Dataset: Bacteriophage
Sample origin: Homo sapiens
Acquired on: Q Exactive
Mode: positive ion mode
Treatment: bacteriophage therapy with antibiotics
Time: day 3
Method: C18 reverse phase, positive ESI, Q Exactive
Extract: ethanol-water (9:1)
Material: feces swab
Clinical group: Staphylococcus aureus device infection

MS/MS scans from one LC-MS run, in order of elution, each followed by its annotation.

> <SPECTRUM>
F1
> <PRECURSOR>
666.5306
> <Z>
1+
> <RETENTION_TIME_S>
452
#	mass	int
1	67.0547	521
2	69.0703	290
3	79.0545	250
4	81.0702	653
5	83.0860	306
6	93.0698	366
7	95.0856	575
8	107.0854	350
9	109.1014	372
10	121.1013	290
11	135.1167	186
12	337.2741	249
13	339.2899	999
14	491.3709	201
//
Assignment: Precursor ion composition C39H72NO7+; no structure assigned.

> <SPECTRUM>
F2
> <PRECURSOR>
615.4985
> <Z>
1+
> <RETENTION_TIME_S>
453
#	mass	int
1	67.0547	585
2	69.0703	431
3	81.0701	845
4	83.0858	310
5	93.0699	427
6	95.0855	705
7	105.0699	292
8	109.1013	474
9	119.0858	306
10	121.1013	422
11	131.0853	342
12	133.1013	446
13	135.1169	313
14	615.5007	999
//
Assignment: Likely formula C39H66O5 ([M+H]+, ion C39H67O5+).

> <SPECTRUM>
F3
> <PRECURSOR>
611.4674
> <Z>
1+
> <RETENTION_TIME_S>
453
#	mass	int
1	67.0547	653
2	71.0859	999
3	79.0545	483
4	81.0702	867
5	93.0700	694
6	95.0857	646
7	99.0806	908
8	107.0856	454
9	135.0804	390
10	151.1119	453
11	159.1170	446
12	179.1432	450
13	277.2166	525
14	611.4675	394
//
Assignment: Ion formula probably C39H63O5+.

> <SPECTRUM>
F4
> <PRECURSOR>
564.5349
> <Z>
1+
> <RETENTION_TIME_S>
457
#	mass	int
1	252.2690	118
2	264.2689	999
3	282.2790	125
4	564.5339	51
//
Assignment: Lipid: Cer 18:1;O2/18:1 (C36H69NO3, [M+H]+).

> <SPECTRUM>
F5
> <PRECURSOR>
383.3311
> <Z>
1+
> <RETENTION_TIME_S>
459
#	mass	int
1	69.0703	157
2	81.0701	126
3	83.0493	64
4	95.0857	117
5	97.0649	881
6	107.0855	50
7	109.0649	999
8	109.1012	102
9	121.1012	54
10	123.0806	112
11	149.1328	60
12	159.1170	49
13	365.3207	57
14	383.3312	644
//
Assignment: Level 3: related to the [M+H]+ ion of Brassicasterol, CC(C)C(C)C=CC(C)C1CCC2C3CC=C4CC(O)CCC4(C)C3CCC12C, with -CH4 (-16.0313 Da). So [M+H]+ of C27H42O. Treat the relationship as a lead only.

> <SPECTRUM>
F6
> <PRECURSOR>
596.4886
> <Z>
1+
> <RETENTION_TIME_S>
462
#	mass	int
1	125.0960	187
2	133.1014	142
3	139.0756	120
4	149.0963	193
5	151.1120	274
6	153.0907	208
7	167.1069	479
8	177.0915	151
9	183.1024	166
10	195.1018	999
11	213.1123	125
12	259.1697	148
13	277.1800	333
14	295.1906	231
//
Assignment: Likely formula C35H62O6 ([M+NH4]+, ion C35H66NO6+).

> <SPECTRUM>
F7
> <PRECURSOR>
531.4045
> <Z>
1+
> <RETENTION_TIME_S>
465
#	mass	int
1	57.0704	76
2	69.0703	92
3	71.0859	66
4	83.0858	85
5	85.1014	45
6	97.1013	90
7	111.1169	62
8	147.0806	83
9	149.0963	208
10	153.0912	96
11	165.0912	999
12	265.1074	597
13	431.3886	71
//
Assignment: vitamin e succinate, C33H54O5, [M+H]+, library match (level 2). SMILES Cc1c(C)c2c(c(C)c1OC(=O)CCC(=O)O)CCC(C)(CCCC(C)CCCC(C)CCCC(C)C)O2 The spectrum does not place double bonds or branches.

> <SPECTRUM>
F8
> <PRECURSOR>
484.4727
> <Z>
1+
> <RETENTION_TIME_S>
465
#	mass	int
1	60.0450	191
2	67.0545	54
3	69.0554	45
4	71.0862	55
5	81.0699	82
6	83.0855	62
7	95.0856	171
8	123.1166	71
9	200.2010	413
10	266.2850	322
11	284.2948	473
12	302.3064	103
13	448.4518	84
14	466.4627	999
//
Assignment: Likely formula C30H61NO3 ([M+H]+, ion C30H62NO3+).

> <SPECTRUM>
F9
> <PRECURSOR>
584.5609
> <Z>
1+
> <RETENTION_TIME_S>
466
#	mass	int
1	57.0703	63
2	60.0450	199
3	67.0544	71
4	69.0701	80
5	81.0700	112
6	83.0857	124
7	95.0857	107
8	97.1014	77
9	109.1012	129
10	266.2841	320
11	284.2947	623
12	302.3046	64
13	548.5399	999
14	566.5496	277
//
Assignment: Likely formula C36H73NO4 ([M+H]+, ion C36H74NO4+).

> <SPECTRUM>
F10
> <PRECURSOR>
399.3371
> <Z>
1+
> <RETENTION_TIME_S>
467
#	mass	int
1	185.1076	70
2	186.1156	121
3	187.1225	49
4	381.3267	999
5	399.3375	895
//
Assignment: Ion formula probably C26H43N2O+.

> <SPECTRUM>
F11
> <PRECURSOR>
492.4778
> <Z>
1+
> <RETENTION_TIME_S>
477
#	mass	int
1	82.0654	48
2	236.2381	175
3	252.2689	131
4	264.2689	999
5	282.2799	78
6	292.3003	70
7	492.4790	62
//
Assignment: [M+H-H2O]+ of Cer 18:1;O2/14:0, C32H63NO3 (rule-based lipid annotation). Double-bond positions are not determined.

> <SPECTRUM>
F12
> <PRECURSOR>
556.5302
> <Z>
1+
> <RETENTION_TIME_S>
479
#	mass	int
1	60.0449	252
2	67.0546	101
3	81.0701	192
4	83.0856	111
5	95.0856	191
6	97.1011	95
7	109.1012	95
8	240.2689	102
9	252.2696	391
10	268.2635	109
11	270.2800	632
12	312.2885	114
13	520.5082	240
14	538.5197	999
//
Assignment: Likely formula C34H69NO4 ([M+H]+, ion C34H70NO4+).

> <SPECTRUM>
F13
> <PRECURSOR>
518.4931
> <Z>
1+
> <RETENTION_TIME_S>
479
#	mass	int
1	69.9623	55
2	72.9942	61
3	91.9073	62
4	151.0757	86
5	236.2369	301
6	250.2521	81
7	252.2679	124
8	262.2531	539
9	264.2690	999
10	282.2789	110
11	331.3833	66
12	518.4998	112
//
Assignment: Lipid: Cer 34:2;O2 (C34H65NO3, [M+H-H2O]+). Only the total of carbons and double bonds is known.

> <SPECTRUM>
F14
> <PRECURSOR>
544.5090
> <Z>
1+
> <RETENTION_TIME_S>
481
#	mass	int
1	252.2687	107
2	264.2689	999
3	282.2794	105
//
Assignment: Lipid: Cer 18:1;O2/18:2 (C36H67NO3, [M+H-H2O]+). Double-bond positions are not determined.

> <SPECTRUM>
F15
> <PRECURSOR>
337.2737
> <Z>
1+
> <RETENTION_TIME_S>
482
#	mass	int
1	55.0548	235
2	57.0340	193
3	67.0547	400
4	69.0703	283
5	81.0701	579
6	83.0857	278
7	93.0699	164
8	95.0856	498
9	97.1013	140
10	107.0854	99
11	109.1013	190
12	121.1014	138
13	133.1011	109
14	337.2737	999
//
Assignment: Lipid MG 18:2 (C21H38O4, [M+H-H2O]+); chains and positions are not fixed.

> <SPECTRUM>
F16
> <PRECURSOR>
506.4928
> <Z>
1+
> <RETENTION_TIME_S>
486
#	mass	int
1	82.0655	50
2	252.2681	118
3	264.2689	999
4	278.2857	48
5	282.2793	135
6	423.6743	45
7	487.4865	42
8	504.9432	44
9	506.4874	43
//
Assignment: ceramide; Cer 18:1;O2/15:0; C33H65NO3; [M+H-H2O]+. Double-bond positions are not determined.

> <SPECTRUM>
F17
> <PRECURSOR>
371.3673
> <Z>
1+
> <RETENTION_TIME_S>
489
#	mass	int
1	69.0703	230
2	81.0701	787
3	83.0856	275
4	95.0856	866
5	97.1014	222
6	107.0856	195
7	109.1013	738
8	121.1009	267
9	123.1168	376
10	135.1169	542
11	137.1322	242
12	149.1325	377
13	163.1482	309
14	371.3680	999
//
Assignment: Composition C27H47+; not identified further. Likely class: Steroids and steroid derivatives.

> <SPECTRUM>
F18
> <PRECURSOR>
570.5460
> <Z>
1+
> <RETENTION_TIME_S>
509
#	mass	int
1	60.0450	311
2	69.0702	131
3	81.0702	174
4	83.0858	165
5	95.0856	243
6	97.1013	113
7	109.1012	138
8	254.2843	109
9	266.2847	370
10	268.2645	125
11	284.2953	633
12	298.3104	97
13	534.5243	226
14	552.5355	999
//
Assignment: Likely formula C35H71NO4 ([M+H]+, ion C35H72NO4+).

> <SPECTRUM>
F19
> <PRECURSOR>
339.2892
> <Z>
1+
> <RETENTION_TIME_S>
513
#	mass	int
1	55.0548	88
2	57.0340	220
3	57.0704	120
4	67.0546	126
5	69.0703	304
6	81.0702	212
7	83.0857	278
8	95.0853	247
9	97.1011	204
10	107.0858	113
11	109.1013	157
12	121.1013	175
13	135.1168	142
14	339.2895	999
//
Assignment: Likely formula C21H40O4 ([M+H-H2O]+, ion C21H39O3+). Likely class: Glycerolipids.

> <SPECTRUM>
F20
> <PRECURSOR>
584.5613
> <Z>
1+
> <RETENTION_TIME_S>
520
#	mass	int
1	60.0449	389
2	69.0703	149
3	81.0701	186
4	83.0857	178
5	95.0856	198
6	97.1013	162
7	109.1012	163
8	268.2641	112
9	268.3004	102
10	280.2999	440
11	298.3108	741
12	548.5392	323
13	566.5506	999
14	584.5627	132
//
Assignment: Likely formula C36H73NO4 ([M+H]+, ion C36H74NO4+).

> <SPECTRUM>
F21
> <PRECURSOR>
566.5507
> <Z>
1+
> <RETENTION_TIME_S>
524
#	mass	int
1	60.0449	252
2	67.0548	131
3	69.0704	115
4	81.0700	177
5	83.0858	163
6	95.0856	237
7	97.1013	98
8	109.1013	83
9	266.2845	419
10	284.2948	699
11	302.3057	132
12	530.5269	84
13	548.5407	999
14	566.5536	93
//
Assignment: Composition C36H72NO3+; not identified further. May be an in-source fragment of F20.

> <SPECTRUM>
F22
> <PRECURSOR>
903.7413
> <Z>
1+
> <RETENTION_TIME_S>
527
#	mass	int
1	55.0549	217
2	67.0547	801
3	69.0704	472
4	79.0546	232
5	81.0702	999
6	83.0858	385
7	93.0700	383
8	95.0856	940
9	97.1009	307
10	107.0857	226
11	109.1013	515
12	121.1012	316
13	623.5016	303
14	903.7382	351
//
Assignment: Likely formula C57H100O6 ([M+Na]+, ion C57H100NaO6+).
